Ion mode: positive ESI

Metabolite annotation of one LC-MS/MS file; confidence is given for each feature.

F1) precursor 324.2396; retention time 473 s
115.075;100[C6H11O2+] 221.181;22 97.065;19[C6H9O+] 220.178;13 117.091;13[C6H13O2+] 219.175;9
Ion C15H34NO6+, likely [M+NH4]+ of C15H30O6; structure open.

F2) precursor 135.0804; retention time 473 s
107.085;100[C8H11+] 135.080;17[C9H11O+ precursor] 91.054;15[C7H7+] 93.070;13[C7H9+] 79.054;10[C6H7+] 105.070;10[C8H9+] 109.065;8[C7H9O+]
Ion formula C9H11O+; adduct and structure open. Likely class: Benzene and substituted derivatives.

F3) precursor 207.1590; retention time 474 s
89.060;100[C4H9O2+ from *CCOCCO] 133.086;13[C6H13O3+ from *CCOCCOCCO] 101.096;13[C6H13O+ from *CCOCCCC] 151.096;8[C6H15O4+ from *OCCOCCOCCO] 83.086;6[C6H11+] 145.122;3 107.070;3
Triethylene glycol monobutyl ether, CCCCOCCOCCOCCO; C10H22O4, [M+H]+. No standard was run. Likely class: Organooxygen compounds.
Chance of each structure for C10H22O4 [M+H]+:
  Triethylene glycol monobutyl ether, CCCCOCCOCCOCCO, p=98%
  none of these, p=2%

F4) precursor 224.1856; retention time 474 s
89.060;100[C4H9O2+ from *CCOCCO] 207.159;37[C10H23O4+] 151.096;37[C6H15O4+ from *OCCOCCOCCO] 133.086;34 101.096;17[C6H13O+ from *CCOCCCC] 145.122;15[C8H17O2+ from *CCOCCOCCCC] 83.086;5[C6H11+] 107.070;4[C4H11O3+ from *OCCOCCO]
Triethylene glycol monobutyl ether, CCCCOCCOCCOCCO; C10H22O4, [M+NH4]+. No standard was run. Likely class: Organooxygen compounds.
Chance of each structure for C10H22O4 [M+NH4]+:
  Triethylene glycol monobutyl ether, CCCCOCCOCCOCCO, p=96%
  none of these, p=4%

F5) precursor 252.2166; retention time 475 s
89.060;100[C4H9O2+] 207.159;96[C10H23O4+] 151.097;58[C6H15O4+] 133.086;46[C6H13O3+] 234.186;38 145.122;18 173.132;17 196.173;16 229.074;13 101.096;11[C6H13O+]
Ion C12H30NO4+, likely [M+NH4]+ of C12H26O4; structure open. Likely class: Organooxygen compounds.

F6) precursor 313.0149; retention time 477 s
184.006;100[C7H6NO3S+] 313.015;60[C11H10ClN4O3S+ precursor] 136.039;26[C7H6NO2+] 148.050;26[C7H6N3O+] 120.044;22[C7H6NO+] 93.033;13[C6H5O+] 130.017;12[C4H5ClN3+] 138.055;12[C7H8NO2+] 108.044;6[C6H6NO+] 247.038;5[C11H8ClN4O+]
Ion C11H10ClN4O3S+, likely [M+H]+ of C11H9ClN4O3S; structure open. Likely class: Benzene and substituted derivatives.
Chance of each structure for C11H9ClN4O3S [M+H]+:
  N-[4-[(6-chloropyridazin-3-yl)sulfamoyl]phenyl]formamide, O=CNc1ccc(S(=O)(=O)Nc2ccc(Cl)nn2)cc1 (in silico), p=23%
  none of these, p=77%

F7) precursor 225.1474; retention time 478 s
207.138;100[C13H19O2+] 137.096;22[C9H13O+] 225.147;21[C13H21O3+ precursor] 149.096;16[C10H13O+] 189.127;15[C13H17O+] 99.044;14[C5H7O2+] 119.086;9[C9H11+] 147.117;8[C11H15+] 165.127;8[C11H17O+] 121.101;7[C9H13+]
Ion formula C13H21O3+; adduct and structure open.

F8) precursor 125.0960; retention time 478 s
125.096;100[C8H13O+ precursor] 97.101;57[C7H13+] 81.070;49[C6H9+] 79.054;32[C6H7+] 107.085;28[C8H11+] 83.086;17[C6H11+] 83.049;10[C5H7O+] 91.054;6[C7H7+] 81.014;5 105.070;4
Ion formula C8H13O+; adduct and structure open.

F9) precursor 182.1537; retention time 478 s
81.070;100[C6H9+] 147.117;79[C11H15+] 123.117;65[C9H15+] 165.128;30[C11H17O+] 105.070;29[C8H9+] 119.086;26[C9H11+] 121.101;25[C9H13+] 182.154;21[C11H20NO+ precursor] 107.085;16[C8H11+] 95.086;15[C7H11+]
Ion formula C11H20NO+; adduct and structure open.

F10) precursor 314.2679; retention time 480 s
200.164;100[C11H22NO2+] 114.128;93[C7H16N+] 182.154;57[C11H20NO+] 100.112;17[C6H14N+] 314.268;10[C18H36NO3+ precursor] 86.096;5[C5H12N+] 242.212;5[C14H28NO2+] 147.117;4 81.070;3
Ion formula C18H36NO3+; adduct and structure open.

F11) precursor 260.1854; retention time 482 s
161.132;100[C12H17+] 198.185;89[C12H24NO+] 200.164;56[C11H22NO2+] 224.165;55[C13H22NO2+] 207.138;54[C13H19O2+] 95.085;42[C7H11+] 189.128;40[C13H17O+] 179.143;38[C12H19O+] 243.159;37[C13H23O4+] 81.070;36[C6H9+]
Ion formula C13H26NO4+; adduct and structure open.

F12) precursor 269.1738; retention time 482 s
173.133;100[C13H17+] 233.154;50[C15H21O2+] 246.073;37 133.101;29[C10H13+] 177.091;26 197.133;21[C15H17+] 131.086;19[C10H11+] 215.143;19[C15H19O+] 264.083;18 119.085;18[C9H11+]
Ion C15H25O4+, likely [M+H]+ of C15H24O4; structure open.

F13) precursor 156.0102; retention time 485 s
108.044;100[C6H6NO+] 92.049;77[C6H6N+] 110.060;34 156.011;6[C6H6NO2S+ precursor] 80.050;4[C5H6N+]
[M+H-H2O]+ of C6H7NO3S: Sulfanilic acid, Nc1ccc(S(=O)(=O)O)cc1, or an isomer much like it. Likely class: Benzene and substituted derivatives.
Chance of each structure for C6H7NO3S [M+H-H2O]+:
  Sulfanilic acid, Nc1ccc(S(=O)(=O)O)cc1, p=48%
  none of these, p=52%

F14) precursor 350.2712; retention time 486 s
219.174;100[C15H23O+] 308.999;90 132.102;20[C6H14NO2+] 140.068;5 114.091;4
Ion C21H36NO3+, likely [M+H]+ of C21H35NO3; structure open. Likely class: Benzene and substituted derivatives.

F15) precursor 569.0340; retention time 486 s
156.011;100 285.020;65 108.044;22[C6H6NO+] 92.049;9[C6H6N+]
Ion formula C20H19Cl2N8O4S2+; adduct and structure open. Likely class: Benzene and substituted derivatives.

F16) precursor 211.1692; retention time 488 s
107.085;100[C8H11+] 175.148;48[C13H19+] 105.070;42[C8H9+] 135.117;31[C10H15+] 193.159;29[C13H21O+] 133.101;15[C10H13+] 119.085;14 95.085;11[C7H11+] 81.070;10[C6H9+] 125.096;7[C8H13O+]
Ion formula C13H23O2+; adduct and structure open.

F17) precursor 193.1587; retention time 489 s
107.085;100[C8H11+] 135.117;77[C10H15+] 175.148;67[C13H19+] 133.101;40[C10H13+] 105.070;36[C8H9+] 193.159;32[C13H21O+ precursor] 119.086;24[C9H11+] 93.070;12[C7H9+] 95.085;10[C7H11+] 79.054;8[C6H7+]
Ion formula C13H21O+; adduct and structure open. Possibly an in-source product of F16.

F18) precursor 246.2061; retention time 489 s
107.085;100[C8H11+] 193.159;92[C13H21O+] 175.148;89[C13H19+] 105.070;55[C8H9+] 211.169;44[C13H23O2+] 135.117;40[C10H15+] 201.148;34[C11H21O3+] 81.070;31[C6H9+] 183.138;28[C11H19O2+] 95.085;27[C7H11+]
Ion formula C13H28NO3+; adduct and structure open.

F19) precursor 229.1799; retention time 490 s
107.085;100[C8H11+] 175.148;64[C13H19+] 193.159;57[C13H21O+] 105.070;54[C8H9+] 133.101;43[C10H13+] 135.117;33[C10H15+] 193.122;22 119.085;20[C9H11+] 95.085;19[C7H11+] 109.065;18[C7H9O+]
Ion C13H25O3+, likely [M+H]+ of C13H24O3; structure open.

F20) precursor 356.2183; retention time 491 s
86.096;100[C5H12N+] 132.102;62[C6H14NO2+] 197.128;33[C10H17N2O2+] 84.044;10[C4H6NO+] 356.221;6[C17H30N3O5+ precursor] 338.250;5 129.066;4[C5H9N2O2+] 225.123;3
Ion formula C17H30N3O5+; adduct and structure open.

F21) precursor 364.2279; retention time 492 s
143.073;100[C10H9N+•] 364.228;97[C24H30NO2+ precursor] 130.065;23[C9H8N+] 219.174;17[C15H23O+] 179.106;6[C11H15O2+]
Ion formula C24H30NO2+; adduct and structure open.

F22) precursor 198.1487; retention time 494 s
198.149;100[C11H20NO2+ precursor] 135.117;85[C10H15+] 152.143;78[C10H18N+] 153.127;37[C10H17O+] 107.085;29[C8H11+] 93.070;25[C7H9+] 97.065;21[C6H9O+] 170.154;16[C10H20NO+] 81.070;15[C6H9+] 95.085;14[C7H11+]
Ion formula C11H20NO2+; adduct and structure open.

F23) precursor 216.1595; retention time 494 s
198.149;100[C11H20NO2+] 135.117;28[C10H15+] 152.143;24[C10H18N+] 153.127;15[C10H17O+] 170.154;9[C10H20NO+] 107.085;8[C8H11+] 180.138;6[C11H18NO+] 93.070;6[C7H9+] 97.065;6[C6H9O+] 163.112;5[C11H15O+]
Ion C11H22NO3+, likely [M+H]+ of C11H21NO3; structure open.
Chance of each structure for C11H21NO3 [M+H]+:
  11-amino-11-oxoundecanoic acid, NC(=O)CCCCCCCCCC(=O)O (in silico), p=19%
  11-amino-2-oxoundecanoic acid, NCCCCCCCCCC(=O)C(=O)O, p=3%
  none of these, p=78%

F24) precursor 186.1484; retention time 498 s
155.107;100[C9H15O2+] 95.086;38[C7H11+] 105.034;25 137.096;23[C9H13O+] 163.028;23 109.101;17[C8H13+] 119.086;16[C9H11+] 119.002;9 93.070;9[C7H9+] 85.028;7[C4H5O2+]
Ion formula C10H20NO2+; adduct and structure open.

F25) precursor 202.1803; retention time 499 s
149.132;100[C11H17+] 167.143;53[C11H19O+] 83.086;46[C6H11+] 107.085;26[C8H11+] 93.070;24[C7H9+] 184.169;21[C11H22NO+] 121.101;20[C9H13+] 111.080;19[C7H11O+] 97.065;19[C6H9O+] 81.070;18[C6H9+]
Ion formula C11H24NO2+; adduct and structure open.

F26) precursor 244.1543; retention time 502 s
121.065;100[C8H9O+] 165.091;45[C10H13O2+] 89.060;30[C4H9O2+] 227.128;26[C12H19O4+] 93.070;19[C7H9+] 133.086;15[C6H13O3+] 95.049;10[C6H7O+] 133.101;8[C10H13+] 151.112;7[C10H15O+] 139.075;7[C8H11O2+]
Ion formula C12H22NO4+; adduct and structure open. Likely class: Phenol ethers.

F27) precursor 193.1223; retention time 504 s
175.112;100[C12H15O+] 109.065;76[C7H9O+] 133.101;69[C10H13+] 105.070;54[C8H9+] 147.117;48[C11H15+] 193.122;30[C12H17O2+ precursor] 157.101;26[C12H13+] 107.086;25[C8H11+] 119.085;25[C9H11+] 147.080;23[C10H11O+]
Ion formula C12H17O2+; adduct and structure open.

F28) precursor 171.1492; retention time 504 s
171.149;100[C9H19N2O+ precursor] 89.071;74[C3H9N2O+] 130.123;30[C7H16NO+] 83.086;13[C6H11+] 88.953;7
Ion formula C9H19N2O+; adduct and structure open.

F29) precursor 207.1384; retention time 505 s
149.096;100[C10H13O+] 99.044;13[C5H7O2+] 165.114;11 131.085;10[C10H11+] 207.139;8[C13H19O2+ precursor] 147.117;7[C11H15+] 189.127;7[C13H17O+] 119.086;5[C9H11+] 133.101;5[C10H13+] 115.964;4
Ion formula C13H19O2+; adduct and structure open. Possibly formed in the source.

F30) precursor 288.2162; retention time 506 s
174.149;100[C9H20NO2+] 139.112;37[C9H15O+] 156.139;28[C9H18NO+] 109.101;13[C8H13+] 232.133;13 157.123;12[C9H17O2+] 121.101;12[C9H13+] 81.070;11[C6H9+] 173.118;9[C9H17O3+] 157.015;9
Ion formula C15H30NO4+; adduct and structure open.

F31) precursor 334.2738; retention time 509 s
219.174;100[C15H23O+] 334.274;21[C21H36NO2+ precursor] 317.247;16[C21H33O2+] 205.122;12[C13H17O2+] 261.185;11[C17H25O2+] 116.107;11[C6H14NO+] 149.060;6[C9H9O2+] 203.143;3
Ion formula C21H36NO2+; adduct and structure open.

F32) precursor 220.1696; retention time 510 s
220.170;100[C14H22NO+ precursor] 164.107;49[C10H14NO+] 152.107;10[C9H14NO+] 192.175;9[C13H22N+] 205.146;8[C13H19NO+•] 162.055;8 190.122;7[C12H16NO+] 162.128;4[C11H16N+] 120.081;3[C8H10N+] 175.148;3[C13H19+]
Ion C14H22NO+, likely [M+H]+ of C14H21NO; structure open.

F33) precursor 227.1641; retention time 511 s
133.101;100[C10H13+] 93.070;65[C7H9+] 151.112;57[C10H15O+] 107.086;17[C8H11+] 169.122;17[C10H17O2+] 81.070;16[C6H9+] 83.049;14[C5H7O+] 109.101;14[C8H13+] 105.070;13[C8H9+] 173.133;12[C13H17+]
Ion C13H23O3+, likely [M+H]+ of C13H22O3; structure open.

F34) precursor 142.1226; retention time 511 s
97.101;100[C7H13+] 83.086;67[C6H11+] 142.123;65[C8H16NO+ precursor] 125.096;62[C8H13O+] 86.060;17[C4H8NO+] 100.112;16[C6H14N+] 107.085;15[C8H11+] 100.076;7[C5H10NO+] 81.070;5[C6H9+] 79.054;4
Ion formula C8H16NO+; adduct and structure open.

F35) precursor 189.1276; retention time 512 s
189.127;100[C13H17O+ precursor] 161.096;38[C11H13O+] 161.133;33[C12H17+] 105.070;26[C8H9+] 119.085;25[C9H11+] 133.101;19[C10H13+] 171.117;15[C13H15+] 165.022;15 131.086;14[C10H11+] 156.094;10[C12H12+•]
Ion formula C13H17O+; adduct and structure open.

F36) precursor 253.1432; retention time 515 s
235.133;100[C14H19O3+] 85.065;45[C5H9O+] 205.122;31[C13H17O2+] 151.075;24[C9H11O2+] 111.044;14[C6H7O2+] 101.060;10[C5H9O2+] 253.143;9[C14H21O4+ precursor] 177.127;9[C12H17O+] 217.122;8[C14H17O2+] 123.080;7[C8H11O+]
Ion formula C14H21O4+; adduct and structure open.

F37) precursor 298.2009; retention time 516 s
235.133;100[C14H19O3+] 253.143;73[C14H21O4+] 89.060;41 133.086;39 205.122;21[C13H17O2+] 85.065;15[C5H9O+] 157.101;12[C12H13+] 81.070;11[C6H9+] 151.076;7[C9H11O2+] 217.160;6[C15H21O+]
Ion C16H28NO4+, likely [M+NH4]+ of C16H24O4; structure open.

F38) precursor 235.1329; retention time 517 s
235.133;100[C14H19O3+ precursor] 217.123;46[C14H17O2+] 205.122;31[C13H17O2+] 151.075;26[C9H11O2+] 111.044;21[C6H7O2+] 177.127;18[C12H17O+] 171.117;15[C13H15+] 159.117;14[C12H15+] 85.065;14[C5H9O+] 217.157;14
Ion formula C14H19O3+; adduct and structure open. Possibly an in-source product of F36.
